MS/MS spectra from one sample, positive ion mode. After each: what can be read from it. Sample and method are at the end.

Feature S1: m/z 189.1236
172.0971;1000[C8H14NO3+ loss of NH3]  86.0602;284[C4H8NO+]  140.0301;265  154.0865;260[C8H12NO2+ loss of H2O + NH3]  87.0442;145[C4H7O2+]  166.0099;112  122.0193;87  104.0708;82[C4H10NO2+ loss of C4H7NO]  166.9931;65  173.1002;49
ID: C8H17N2O3+; most likely C8H16N2O3 as [M+H]+. No structure assigned. Class: Carboxylic acids and derivatives. Elutes at 0.3 min.
Ranked candidates for C8H16N2O3 [M+H]+: 4-(4-aminobutanoylamino)butanoic acid, NCCCC(=O)NCCCC(=O)O (0.45); CC(CC(N)=O)NC(C)(C)C(=O)O (0.07); something else (0.48)

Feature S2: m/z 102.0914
102.0915;1000[C5H12NO+ precursor]  84.0810;876[C5H10N+ loss of H2O]  84.9599;607  97.0078;454  58.0657;380[C3H8N+ loss of C2H4O]  74.0969;260[C4H12N+ loss of CO]  56.9653;143  71.9522;95  78.9974;95  72.0811;43[C4H10N+ loss of CH2O]  74.0603;36[C3H8NO+ loss of C2H4]  60.9582;36  60.0813;34
ID: Ion formula C5H12NO+; adduct and structure open. May be an in-source fragment. Elutes at 0.3 min.

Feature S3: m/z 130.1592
130.1592;1000[C8H20N+ precursor]  88.1122;650[C5H14N+ loss of C3H6]  125.9611;104  97.0077;95  107.9505;89  70.9422;81  71.9296;72  72.9375;68  89.9400;68  88.9526;47  111.9684;34  71.9523;32  90.9479;26  89.1156;23  88.9321;21  78.9973;21  120.0236;20
ID: Ion formula C8H20N+; adduct and structure open. Class: Organonitrogen compounds. Elutes at 0.4 min.

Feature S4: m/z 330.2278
116.1072;1000[C6H14NO+]  330.2269;507[C17H32NO5+ precursor]  123.1168;276[C9H15+]  247.2945;68  81.0698;61[C6H9+]  60.0299;53  54.0010;47
ID: C17H32NO5+; most likely C17H31NO5 as [M+H]+. No structure assigned. Class: Fatty Acyls. Elutes at 2.6 min.
Ranked candidates for C17H31NO5 [M+H]+: COCCN1C(C)(C)CC(OC(=O)CCCC(=O)O)CC1(C)C (in silico) (0.09); COCCN1C(C)(C)CC(OC(=O)CCC(=O)OC)CC1(C)C (in silico) (0.06); something else (0.85)

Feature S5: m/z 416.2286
202.1077;1000[C9H16NO4+]  416.2308;416[C20H34NO8+ precursor]  123.1171;379[C9H15+]  145.0498;268[C6H9O4+]  216.1236;224[C10H18NO4+]  115.0391;65[C5H7O3+]  89.0597;59[C4H9O2+]  133.0856;57[C6H13O3+]  81.0702;55[C6H9+]  159.0657;53[C7H11O4+]  102.0915;49[C5H12NO+]  234.2608;43  203.1109;42  67.0547;38  81.9190;37
ID: C20H34NO8+; most likely C20H33NO8 as [M+H]+. No structure assigned. Elutes at 2.7 min.

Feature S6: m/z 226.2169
226.2170;1000[C14H28NO+ precursor]  100.0756;198[C5H10NO+]  162.0077;125  84.9599;125  86.0603;41[C4H8NO+]  70.0652;36[C4H8N+]
ID: Ion formula C14H28NO+; adduct and structure open. This ion alone may not settle the call. Elutes at 4.4 min.

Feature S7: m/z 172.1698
172.1698;1000[C10H22NO+ precursor]  88.0759;244[C4H10NO+ loss of C6H12]  148.9773;189  102.0915;146[C5H12NO+ loss of C5H10]  130.9667;111  57.0704;68[C4H9+]  74.0604;63[C3H8NO+ loss of C7H14]  107.9506;49  125.9612;44  150.0144;42  89.9400;37  149.9405;32  116.1071;32[C6H14NO+ loss of C4H8]  71.0859;24[C5H11+]  122.0194;24  131.9299;17  69.0703;15[C5H9+]  89.0711;15  90.9036;12  85.1012;12[C6H13+ loss of C4H9NO]  95.0856;11[C7H11+ loss of C3H11NO]  100.0758;11[C5H10NO+ loss of C5H12]
ID: C10H22NO+; most likely C10H21NO as [M+H]+. No structure assigned. Elutes at 5.1 min.
Ranked candidates for C10H21NO [M+H]+: Decanamide, CCCCCCCCCC(N)=O (0.48); something else (0.52)

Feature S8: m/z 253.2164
141.0912;1000[C8H13O2+]  253.2167;453[C16H29O2+ precursor]  197.1542;358[C12H21O2+ loss of C4H8]  127.0758;150[C7H11O2+]  209.1905;121[C14H25O+ loss of C2H4O]  113.0601;113[C6H9O2+]  135.1175;106[C10H15+]  169.1229;85[C10H17O2+ loss of C6H12]  155.8842;75  169.8640;66  240.1830;63  96.8661;62  69.0700;55[C5H9+]  62.9738;54
ID: Ion formula C16H29O2+; adduct and structure open. Elutes at 5.5 min.

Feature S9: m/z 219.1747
219.1746;1000[C15H23O+ precursor]  57.0704;186[C4H9+]  154.9747;57  203.1440;44[C14H19O+ loss of CH4]  163.1124;42[C11H15O+ loss of C4H8]  104.9551;28
ID: C15H23O+; most likely C15H22O as [M+H]+. No structure assigned. Elutes at 6.6 min.
Ranked candidates for C15H22O [M+H]+: 3,5-Di-tert-butylbenzaldehyde, CC(C)(C)c1cc(C=O)cc(C(C)(C)C)c1 (0.19); something else (0.81)

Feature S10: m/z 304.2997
304.3002;1000[C21H38N+ precursor]  80.0497;278[C5H6N+]  177.0825;61  130.0944;55  176.1882;54
ID: Ion formula C21H38N+; adduct and structure open. Class: Pyridines and derivatives. Elutes at 7.6 min.

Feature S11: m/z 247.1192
247.1200;1000[C12H15N4O2+ precursor]  201.1145;694[C11H13N4+ loss of CH2O2]  205.1084;693[C10H13N4O+ loss of C2H2O]  188.0813;679[C10H10N3O+ loss of C2H5NO]  136.0619;641  124.0873;559[C6H10N3+]  189.0765;468[C9H9N4O+ loss of C3H6O]  163.0979;266[C8H11N4+ loss of C4H4O2]  188.1191;243[C11H14N3+ loss of CHNO2]  189.1021;227[C11H13N2O+ loss of CH2N2O]  164.0822;225[C8H10N3O+ loss of C4H5NO]  229.1097;198[C12H13N4O+ loss of H2O]  119.0603;94[C7H7N2+]  162.1033;89[C9H12N3+ loss of C3H3NO2]  230.1279;86  187.0998;82  60.0448;75[C2H6NO+]  150.0662;74[C7H8N3O+ loss of C5H7NO]  230.1058;72  204.1123;65  192.0865;64  122.0715;63[C6H8N3+]
ID: Ion formula C12H15N4O2+; adduct and structure open. Elutes at 11.8 min.

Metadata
Acquired on: Q Exactive
Material: Sigma chemical standard mixture
Run type: standard
Method: C18 reversed-phase UHPLC, Q Exactive, LC-MS/MS
Title: ONR - Primary - Standards
Keywords: metabolomics, ONR, SEED, Standards
